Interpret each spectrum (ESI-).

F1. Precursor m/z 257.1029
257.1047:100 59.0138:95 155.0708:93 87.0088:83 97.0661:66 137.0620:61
Peaks explained: 155.0708 C8H11O3-, 97.0661 C6H9O-, 87.0088 C3H3O3-, 59.0138 C2H3O2-. Composition C12H17O6-; not identified further. RT = 118 s Energy setting: 30.

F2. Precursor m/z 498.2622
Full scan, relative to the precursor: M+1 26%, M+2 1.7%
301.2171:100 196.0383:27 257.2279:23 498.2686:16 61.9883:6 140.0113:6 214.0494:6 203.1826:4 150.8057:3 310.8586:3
Assigned ions: 301.2171 C20H29O2-, 196.0383 C5H11NO5P-. Level 3: LPE 20:5 | C25H42NO7P | [M-H]-. RT = 119 s Energy setting: 30.

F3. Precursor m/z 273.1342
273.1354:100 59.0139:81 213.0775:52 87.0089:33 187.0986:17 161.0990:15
Main product ions: 213.0775 C10H13O5-, 59.0139 C2H3O2-. Composition C13H21O6-; not identified further. RT = 119 s Energy setting: 30.

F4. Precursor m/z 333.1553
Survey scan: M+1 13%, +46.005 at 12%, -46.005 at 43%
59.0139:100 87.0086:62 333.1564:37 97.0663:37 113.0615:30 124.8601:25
Main product ions: 97.0663 C6H9O-, 87.0086 C3H3O3-, 59.0139 C2H3O2-. Composition C15H25O8-; not identified further. RT = 119 s Energy setting: 30.

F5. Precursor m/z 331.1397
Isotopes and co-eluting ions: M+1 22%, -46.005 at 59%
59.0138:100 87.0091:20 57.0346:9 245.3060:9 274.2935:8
Fragments: 87.0091 C3H3O3-, 59.0138 C2H3O2-, 57.0346 C3H5O-. Composition C15H23O8-; not identified further. RT = 119 s Energy setting: 30.

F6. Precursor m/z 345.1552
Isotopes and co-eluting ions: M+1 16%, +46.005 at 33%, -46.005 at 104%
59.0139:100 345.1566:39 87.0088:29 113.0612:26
Assigned ions: 113.0612 C6H9O2-, 87.0088 C3H3O3-, 59.0139 C2H3O2-. Composition C16H25O8-; not identified further. RT = 119 s Energy setting: 30.

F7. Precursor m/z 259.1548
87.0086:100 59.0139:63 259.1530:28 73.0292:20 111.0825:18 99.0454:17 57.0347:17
Assigned ions: 87.0086 C3H3O3-, 59.0139 C2H3O2-. Composition C13H23O5-; not identified further. RT = 119 s Energy setting: 30.

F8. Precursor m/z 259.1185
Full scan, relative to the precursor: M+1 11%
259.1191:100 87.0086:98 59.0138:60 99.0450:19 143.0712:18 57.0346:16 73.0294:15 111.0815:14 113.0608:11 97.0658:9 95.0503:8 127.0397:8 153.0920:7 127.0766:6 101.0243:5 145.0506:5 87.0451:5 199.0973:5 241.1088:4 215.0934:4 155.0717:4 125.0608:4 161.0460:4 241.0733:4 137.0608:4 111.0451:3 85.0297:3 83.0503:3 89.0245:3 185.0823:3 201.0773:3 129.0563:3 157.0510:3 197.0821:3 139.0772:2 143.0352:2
Fragment formulas: 143.0712 C7H11O3-, 99.0450 C5H7O2-, 87.0086 C3H3O3-, 59.0138 C2H3O2-. Composition C12H19O6-; not identified further. RT = 120 s Energy setting: 30.

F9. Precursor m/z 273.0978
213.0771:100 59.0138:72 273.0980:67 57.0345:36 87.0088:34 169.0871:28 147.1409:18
Peaks explained: 213.0771 C10H13O5-, 59.0138 C2H3O2-, 57.0345 C3H5O-. Composition C12H17O7-; not identified further. RT = 120 s Energy setting: 30.

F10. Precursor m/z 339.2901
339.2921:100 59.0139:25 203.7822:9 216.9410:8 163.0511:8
Composition C21H39O3-; not identified further. RT = 121 s Energy setting: 30.

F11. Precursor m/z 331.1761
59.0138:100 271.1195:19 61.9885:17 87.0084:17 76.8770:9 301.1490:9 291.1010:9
Assigned ions: 271.1195 C13H19O6-, 87.0084 C3H3O3-, 59.0138 C2H3O2-. Composition C16H27O7-; not identified further. RT = 121 s Energy setting: 30.

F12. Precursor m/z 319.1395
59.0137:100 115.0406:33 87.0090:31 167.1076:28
Composition C14H23O8-; not identified further. RT = 121 s Energy setting: 30.

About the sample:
Species: Caenorhabditis elegans
Acquired on: Thermo Orbitrap ID-X Tribrid
Time: day 1 adult
Medium: NGM plates with OP50, 51 mM NaCl
Material: whole worms (day 1 adults)
Genotype: wild type
Method: negative mode lipidomics, C18
Sample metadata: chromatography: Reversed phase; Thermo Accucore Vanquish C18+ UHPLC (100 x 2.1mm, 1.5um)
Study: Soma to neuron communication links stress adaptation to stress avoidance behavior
